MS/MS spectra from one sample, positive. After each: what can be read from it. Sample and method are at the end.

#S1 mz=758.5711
106.0742	5
173.1341	6
184.0724	100	C5H15NO4P+
191.1117	5
193.1191	5
229.1187	5	C8H22O5P+
239.2324	5
275.1570	5
388.2429	5	C16H39NO7P+
573.4922	18
574.4858	6
574.5978	5
575.5053	14
576.5146	12	C40H66NO+
ID: Level 3: PC 34:2 | C42H80NO8P | [M+H]+. Elutes at 5.9 min.

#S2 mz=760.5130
95.0838	7
165.1605	5
184.0741	100
185.0779	10
201.1253	6
239.2343	6
337.2721	7	C21H37O3+
350.2210	5
361.2075	5
573.4814	15
574.4951	13	C33H69NO4P+
575.5027	34	C37H67O4+
576.5032	14
577.5281	6
ID: Level 3: PS 34:2 | C40H74NO10P | [M+H]+. Elutes at 6.0 min.

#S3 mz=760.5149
184.0732	100
185.0789	7
215.1070	5	C14H15O2+
217.1131	5
239.2387	5
274.1667	5
313.2753	5
350.2608	5
481.2722	5
573.4909	20
574.5014	8	C33H68NO6+
575.5025	31	C37H67O4+
576.5110	18	C33H71NO4P+
757.4659	5
ID: [M+H]+ of PS 34:2, C40H74NO10P (rule-based lipid annotation). Elutes at 6.1 min.

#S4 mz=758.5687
133.1000	4
184.0733	100	C5H15NO4P+
185.0780	6
189.1271	3
255.1789	4
313.2684	7
329.0824	3
429.2487	4
525.3099	3
573.4863	18	C37H65O4+
574.4859	3
575.5004	24	C37H67O4+
576.5007	9
755.5082	3
ID: phosphatidylcholine; PC 34:2; C42H80NO8P; [M+H]+. Elutes at 6.2 min.

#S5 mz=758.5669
111.0454	4
127.0754	4
184.0741	100	C5H15NO4P+
185.0774	9
259.1396	3
263.2389	3
337.2770	4
467.3028	3
483.3096	3
573.4874	12	C37H65O4+
574.4951	9
575.5022	39	C37H67O4+
576.5078	10
756.5181	4
ID: Lipid: PC 34:2 (C42H80NO8P, [M+H]+). Elutes at 6.2 min.

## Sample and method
Instrument: maXis
Run details: method: maXis Q-TOF, C18, positive ESI; run type: blank
Study: 3DAtta texana fungus garden
Accession: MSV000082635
